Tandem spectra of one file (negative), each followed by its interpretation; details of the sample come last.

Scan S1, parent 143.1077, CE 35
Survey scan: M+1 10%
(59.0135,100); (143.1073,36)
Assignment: Likely formula C8H16O2 ([M-H]-, ion C8H15O2-). Confidence 0.96. tR 6.1 min.
Peaks: 143.1073 precursor; 59.0135 C2H3O2- (loss of C6H12)
Possible structures for C8H16O2 [M-H]- (probability): Hexyl acetate, CCCCCCOC(C)=O, p=0.25; other, p=0.75

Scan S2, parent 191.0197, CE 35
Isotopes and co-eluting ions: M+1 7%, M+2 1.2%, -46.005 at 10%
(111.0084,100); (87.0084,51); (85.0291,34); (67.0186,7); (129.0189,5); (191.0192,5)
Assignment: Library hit: Citric acid; C6H8O7; [M-H]-; O=C(O)CC(O)(CC(=O)O)C(=O)O. Compound class: Organic acids and derivatives > Carboxylic acids and derivatives. tR 6.1 min.
Peaks: 191.0192 precursor; 129.0189 C5H5O4- (loss of CH2O3); 111.0084 C5H3O3- (loss of CH4O4); 87.0084 C3H3O3-; 85.0291 C4H5O2-; 67.0186 C4H3O-

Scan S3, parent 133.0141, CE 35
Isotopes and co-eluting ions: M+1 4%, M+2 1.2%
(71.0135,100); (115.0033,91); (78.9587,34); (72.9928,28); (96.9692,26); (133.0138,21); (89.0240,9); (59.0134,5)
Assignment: Ion formula C4H5O5-; adduct and structure open. Confidence 1.00. tR 6.4 min.
Peaks: 133.0138 precursor; 115.0033 C4H3O4- (loss of H2O); 89.0240 C3H5O3- (loss of CO2); 72.9928 C2HO3- (loss of C2H4O2); 71.0135 C3H3O2- (loss of CH2O3); 59.0134 C2H3O2- (loss of C2H2O3)

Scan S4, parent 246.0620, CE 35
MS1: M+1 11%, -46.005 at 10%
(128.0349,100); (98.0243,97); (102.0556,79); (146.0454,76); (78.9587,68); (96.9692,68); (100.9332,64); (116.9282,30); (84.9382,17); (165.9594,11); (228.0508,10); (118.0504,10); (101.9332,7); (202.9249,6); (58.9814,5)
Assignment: Ion formula C9H12NO7-; adduct and structure open. Confidence 1.00. tR 6.1 min.
Peaks: 228.0508 C9H10NO6- (loss of H2O); 146.0454 C5H8NO4-; 128.0349 C5H6NO3-; 118.0504 C4H8NO3-; 102.0556 C4H8NO2-; 98.0243 C4H4NO2-

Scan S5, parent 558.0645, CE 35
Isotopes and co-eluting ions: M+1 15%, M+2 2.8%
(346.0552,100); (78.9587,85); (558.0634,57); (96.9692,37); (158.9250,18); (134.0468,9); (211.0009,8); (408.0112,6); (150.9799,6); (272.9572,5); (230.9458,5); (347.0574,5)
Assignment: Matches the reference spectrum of Adenosine 5'-diphosphoribose. Formula C15H23N5O14P2, ion [M-H]-, structure Nc1ncnc2c1ncn2C1OC(COP(=O)(O)OP(=O)(O)OCC2OC(O)C(O)C2O)C(O)C1O. Ambiguous: Nc1ncnc2c1ncn2C1OC(COP(=O)(O)OP(=O)(O)OCC(O)C(O)C(O)C=O)C(O)C1O fits too. Compound class: Purine nucleotides. tR 6.1 min.
Peaks: 558.0634 precursor; 346.0552 C10H13N5O7P-; 230.9458 C3H5O8P2-; 150.9799 C3H4O5P-; 134.0468 C5H4N5-; 96.9692 H2O4P-; 78.9587 O3P-

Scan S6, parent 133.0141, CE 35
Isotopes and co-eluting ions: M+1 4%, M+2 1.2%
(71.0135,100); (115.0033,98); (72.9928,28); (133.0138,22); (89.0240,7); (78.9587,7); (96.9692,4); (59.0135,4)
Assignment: Ion formula C4H5O5-; adduct and structure open. Confidence 1.00. tR 6.3 min.
Peaks: 133.0138 precursor; 115.0033 C4H3O4- (loss of H2O); 89.0240 C3H5O3- (loss of CO2); 72.9928 C2HO3- (loss of C2H4O2); 71.0135 C3H3O2- (loss of CH2O3); 59.0135 C2H3O2- (loss of C2H2O3)

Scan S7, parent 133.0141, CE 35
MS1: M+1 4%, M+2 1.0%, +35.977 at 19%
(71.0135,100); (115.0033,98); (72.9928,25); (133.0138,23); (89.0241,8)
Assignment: Ion formula C4H5O5-; adduct and structure open. Likely class: Hydroxy acids and derivatives. Confidence 1.00. tR 6.2 min.
Peaks: 133.0138 precursor; 115.0033 C4H3O4- (loss of H2O); 89.0241 C3H5O3- (loss of CO2); 72.9928 C2HO3- (loss of C2H4O2); 71.0135 C3H3O2- (loss of CH2O3)

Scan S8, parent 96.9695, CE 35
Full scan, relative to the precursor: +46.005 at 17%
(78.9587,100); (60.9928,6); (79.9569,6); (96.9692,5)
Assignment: Ion formula H2O4P-; adduct and structure open. May be an in-source fragment. Confidence 0.97. tR 6.2 min.
Peaks: 96.9692 precursor; 78.9587 O3P- (loss of H2O)

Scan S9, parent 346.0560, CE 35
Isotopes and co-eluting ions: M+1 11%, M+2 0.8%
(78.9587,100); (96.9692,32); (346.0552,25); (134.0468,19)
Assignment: [M-H]- of adenosine 5'-monophosphate (C10H14N5O7P); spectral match. O(CC1OC(n2cnc3c(N)ncnc32)C(O)C1O)P(=O)(O)O The isomer 3'-AMP (Nc1ncnc2c1ncn2C1OC(CO)C(OP(=O)(O)O)C1O) fits about as well. tR 6.0 min.
Peaks: 346.0552 precursor; 134.0468 C5H4N5-; 96.9692 H2O4P-; 78.9587 O3P-

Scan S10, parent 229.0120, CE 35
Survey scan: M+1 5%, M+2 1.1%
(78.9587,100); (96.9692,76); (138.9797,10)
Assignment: Ion formula C5H10O8P-; adduct and structure open. Confidence 1.00. tR 6.2 min.
Peaks: 138.9797 C2H4O5P- (loss of C3H6O3); 96.9692 H2O4P-; 78.9587 O3P-

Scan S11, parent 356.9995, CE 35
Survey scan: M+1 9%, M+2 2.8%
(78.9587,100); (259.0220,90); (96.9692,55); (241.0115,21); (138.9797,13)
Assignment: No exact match. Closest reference: Fructose 1,6-biphosphate, O=C(C(O)COP(=O)(O)O)C(O)C(O)COP(=O)(O)O ([M-H]- 338.9888), shifted by +18.0106 (+H2O). Ion formula C6H15O13P2-. The scaffold is a hypothesis. tR 6.3 min.
Peaks: 259.0220 C6H12O9P- (loss of H3PO4); 138.9797 C2H4O5P-; 96.9692 H2O4P-; 78.9587 O3P-

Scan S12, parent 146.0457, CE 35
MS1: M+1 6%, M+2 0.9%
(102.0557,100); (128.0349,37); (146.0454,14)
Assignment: Ion formula C5H8NO4-; adduct and structure open. Likely class: Carboxylic acids and derivatives. Confidence 1.00. tR 6.3 min.
Peaks: 146.0454 precursor; 128.0349 C5H6NO3- (loss of H2O); 102.0557 C4H8NO2- (loss of CO2)

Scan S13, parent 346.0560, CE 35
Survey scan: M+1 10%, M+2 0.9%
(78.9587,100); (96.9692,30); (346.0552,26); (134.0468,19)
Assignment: C10H14N5O7P, seen as [M-H]-. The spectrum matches adenosine 5'-monophosphate, Nc1ncnc2c1ncn2C1OC(COP(=O)(O)O)C(O)C1O (MSI level 2). Ambiguous: 3'-AMP (Nc1ncnc2c1ncn2C1OC(CO)C(OP(=O)(O)O)C1O) fits too. tR 6.1 min.
Peaks: 346.0552 precursor; 134.0468 C5H4N5-; 96.9692 H2O4P-; 78.9587 O3P-

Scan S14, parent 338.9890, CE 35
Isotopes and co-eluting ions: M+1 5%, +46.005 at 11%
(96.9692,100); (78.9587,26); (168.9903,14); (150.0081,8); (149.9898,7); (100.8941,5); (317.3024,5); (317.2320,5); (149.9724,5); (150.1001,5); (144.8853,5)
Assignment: Ion formula C6H13O12P2-; adduct and structure open. Confidence 1.00. tR 6.2 min.
Peaks: 168.9903 C3H6O6P-; 96.9692 H2O4P-; 78.9587 O3P-
Possible structures (probability): 1,6-di-O-phosphono-fructose, O=C(COP(=O)(O)O)C(O)C(O)C(O)COP(=O)(O)O as [M-H]-, p=0.30; Dihydroxyacetone phosphate, O=C(CO)COP(=O)(O)O as [2M-H]-, p=0.20; Fosfructose, O=P(O)(O)OCC1OC(O)(COP(=O)(O)O)C(O)C1O as [M-H]-, p=0.15; other, p=0.35

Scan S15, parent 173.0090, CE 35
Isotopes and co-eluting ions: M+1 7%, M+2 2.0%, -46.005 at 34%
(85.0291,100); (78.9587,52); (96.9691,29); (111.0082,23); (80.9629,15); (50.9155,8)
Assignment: Ion formula C6H5O6-; adduct and structure open. Confidence 1.00. tR 6.3 min.
Peaks: 111.0082 C5H3O3- (loss of CH2O3); 85.0291 C4H5O2- (loss of C2O4)

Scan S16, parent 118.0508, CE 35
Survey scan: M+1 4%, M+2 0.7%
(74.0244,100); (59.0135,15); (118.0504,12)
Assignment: Ion formula C4H8NO3-; adduct and structure open. Likely class: Carboxylic acids and derivatives. Confidence 1.00. tR 6.1 min.
Peaks: 118.0504 precursor; 74.0244 C2H4NO2- (loss of C2H4O); 59.0135 C2H3O2- (loss of C2H5NO)

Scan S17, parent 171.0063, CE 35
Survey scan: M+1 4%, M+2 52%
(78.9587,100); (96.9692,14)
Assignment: Ion formula C3H8O6P-; adduct and structure open. Confidence 1.00. tR 6.4 min.
Peaks: 96.9692 H2O4P- (loss of C3H6O2); 78.9587 O3P- (loss of C3H8O3)

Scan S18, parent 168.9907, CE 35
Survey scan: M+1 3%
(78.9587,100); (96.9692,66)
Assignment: Ion formula C3H6O6P-; adduct and structure open. Confidence 1.00. tR 6.3 min.
Peaks: 96.9692 H2O4P- (loss of C3H4O2); 78.9587 O3P- (loss of C3H6O3)

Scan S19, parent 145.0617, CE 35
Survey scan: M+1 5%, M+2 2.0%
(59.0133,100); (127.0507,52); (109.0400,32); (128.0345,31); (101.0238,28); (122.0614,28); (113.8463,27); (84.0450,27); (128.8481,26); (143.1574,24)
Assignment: Likely formula C5H10N2O3 ([M-H]-, ion C5H9N2O3-). Confidence 0.89. tR 6.4 min.
Peaks: 128.0345 C5H6NO3- (loss of NH3); 127.0507 C5H7N2O2- (loss of H2O); 109.0400 C5H5N2O- (loss of 2 H2O); 101.0238 C4H5O3- (loss of CH4N2); 84.0450 C4H6NO- (loss of CH3NO2); 59.0133 C2H3O2- (loss of C3H6N2O)
Possible structures for C5H10N2O3 [M-H]- (probability): Glutamine, NC(=O)CCC(N)C(=O)O, p=0.27; other, p=0.73

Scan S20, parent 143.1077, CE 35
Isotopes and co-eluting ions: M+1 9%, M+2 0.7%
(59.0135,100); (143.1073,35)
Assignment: Likely formula C8H16O2 ([M-H]-, ion C8H15O2-). Confidence 0.96. tR 6.2 min.
Peaks: 143.1073 precursor; 59.0135 C2H3O2- (loss of C6H12)
Possible structures for C8H16O2 [M-H]- (probability): Hexyl acetate, CCCCCCOC(C)=O, p=0.25; other, p=0.75

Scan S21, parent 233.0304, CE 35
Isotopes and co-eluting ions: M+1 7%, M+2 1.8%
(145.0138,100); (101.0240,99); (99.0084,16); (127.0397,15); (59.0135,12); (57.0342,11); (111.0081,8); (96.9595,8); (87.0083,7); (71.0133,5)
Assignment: Likely formula C8H10O8 ([M-H]-, ion C8H9O8-). Confidence 0.99. tR 6.0 min.
Peaks: 145.0138 C5H5O5- (loss of C3H4O3); 127.0397 C6H7O3-; 111.0081 C5H3O3-; 101.0240 C4H5O3-; 99.0084 C4H3O3-; 87.0083 C3H3O3-; 71.0133 C3H3O2-; 59.0135 C2H3O2-; 57.0342 C3H5O-

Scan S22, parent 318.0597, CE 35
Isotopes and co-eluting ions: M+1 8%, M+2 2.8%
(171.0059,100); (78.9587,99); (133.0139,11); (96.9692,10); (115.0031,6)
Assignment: Ion formula C8H17NO10P-; adduct and structure open. Confidence 0.99. tR 6.0 min.
Peaks: 171.0059 C3H8O6P-; 133.0139 C4H5O5-; 115.0031 C4H3O4-; 96.9692 H2O4P-; 78.9587 O3P-

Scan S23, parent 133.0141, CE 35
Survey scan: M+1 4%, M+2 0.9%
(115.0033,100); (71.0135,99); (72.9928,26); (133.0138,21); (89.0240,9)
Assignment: Ion formula C4H5O5-; adduct and structure open. Likely class: Hydroxy acids and derivatives. Confidence 1.00. tR 6.1 min.
Peaks: 133.0138 precursor; 115.0033 C4H3O4- (loss of H2O); 89.0240 C3H5O3- (loss of CO2); 72.9928 C2HO3- (loss of C2H4O2); 71.0135 C3H3O2- (loss of CH2O3)

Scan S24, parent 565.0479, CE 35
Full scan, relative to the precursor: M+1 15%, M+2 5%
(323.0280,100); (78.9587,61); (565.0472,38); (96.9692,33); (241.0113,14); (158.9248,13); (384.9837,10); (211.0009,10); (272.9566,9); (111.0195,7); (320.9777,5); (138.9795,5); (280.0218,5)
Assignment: Uridine diphosphate glucose, C15H24N2O17P2, [M-H]-, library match (level 2). SMILES O=c1nc(O)ccn1C1OC(COP(=O)(O)OP(=O)(O)OC2OC(CO)C(O)C(O)C2O)C(O)C1O A positional isomer or stereoisomer could give the same spectrum. tR 6.2 min.
Peaks: 565.0472 precursor; 384.9837 C9H11N2O11P2-; 323.0280 C9H12N2O9P-; 320.9777 C6H11O11P2-; 280.0218 C8H11NO8P-; 241.0113 C6H10O8P-; 211.0009 C5H8O7P-; 138.9795 C2H4O5P-; 111.0195 C4H3N2O2-; 96.9692 H2O4P-; 78.9587 O3P-

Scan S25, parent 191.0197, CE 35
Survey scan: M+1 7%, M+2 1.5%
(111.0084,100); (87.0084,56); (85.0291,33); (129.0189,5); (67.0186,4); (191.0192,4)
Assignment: Ion formula C6H7O7-; adduct and structure open. Likely class: Carboxylic acids and derivatives. Confidence 1.00. tR 6.3 min.
Peaks: 191.0192 precursor; 129.0189 C5H5O4- (loss of CH2O3); 111.0084 C5H3O3- (loss of CH4O4); 87.0084 C3H3O3-; 85.0291 C4H5O2-; 67.0186 C4H3O-

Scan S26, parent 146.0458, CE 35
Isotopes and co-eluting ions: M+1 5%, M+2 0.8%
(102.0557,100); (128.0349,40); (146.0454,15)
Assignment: [M-H]- of C5H9NO4: glutamic acid, NC(CCC(=O)O)C(=O)O. Likely class: Carboxylic acids and derivatives. Confidence 0.96. tR 6.2 min.
Peaks: 146.0454 precursor; 128.0349 C5H6NO3- (loss of H2O); 102.0557 C4H8NO2- (loss of CO2)
Possible structures for C5H9NO4 [M-H]- (probability): glutamic acid, NC(CCC(=O)O)C(=O)O, p=0.96; other, p=0.04

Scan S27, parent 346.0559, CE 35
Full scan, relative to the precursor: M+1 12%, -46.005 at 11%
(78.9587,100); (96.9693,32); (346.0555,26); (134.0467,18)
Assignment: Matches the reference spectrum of adenosine 5'-monophosphate. Formula C10H14N5O7P, ion [M-H]-, structure OP(=O)(O)OCC1OC(n2cnc3c(N)ncnc32)C(O)C1O. The spectrum does not separate it from 3'-AMP (Nc1ncnc2c1ncn2C1OC(CO)C(OP(=O)(O)O)C1O). tR 6.4 min.
Peaks: 346.0555 precursor; 134.0467 C5H4N5-; 96.9693 H2O4P-; 78.9587 O3P-

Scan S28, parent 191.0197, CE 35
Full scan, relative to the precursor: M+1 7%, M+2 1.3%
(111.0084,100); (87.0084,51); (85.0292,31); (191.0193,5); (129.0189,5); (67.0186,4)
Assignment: Ion formula C6H7O7-; adduct and structure open. Likely class: Carboxylic acids and derivatives. Confidence 1.00. tR 6.3 min.
Peaks: 191.0193 precursor; 129.0189 C5H5O4- (loss of CH2O3); 111.0084 C5H3O3- (loss of CH4O4); 87.0084 C3H3O3-; 85.0292 C4H5O2-; 67.0186 C4H3O-

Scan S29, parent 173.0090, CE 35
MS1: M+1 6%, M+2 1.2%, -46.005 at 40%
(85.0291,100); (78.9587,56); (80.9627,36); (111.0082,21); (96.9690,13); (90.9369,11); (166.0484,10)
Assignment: Ion formula C6H5O6-; adduct and structure open. Confidence 1.00. tR 6.2 min.
Peaks: 111.0082 C5H3O3- (loss of CH2O3); 85.0291 C4H5O2- (loss of C2O4)

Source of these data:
Organism: Vibrio cholerae
MS platform: Thermo Fusion Orbitrap
Study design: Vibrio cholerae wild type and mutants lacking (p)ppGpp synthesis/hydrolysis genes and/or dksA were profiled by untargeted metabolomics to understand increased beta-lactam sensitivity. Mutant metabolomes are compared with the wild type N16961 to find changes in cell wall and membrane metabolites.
Strain: N16961 background
Genotype: wild type
Material: bacterial cells
Method: hilic neg
This injection: sample source: Bacterial origin
Dataset: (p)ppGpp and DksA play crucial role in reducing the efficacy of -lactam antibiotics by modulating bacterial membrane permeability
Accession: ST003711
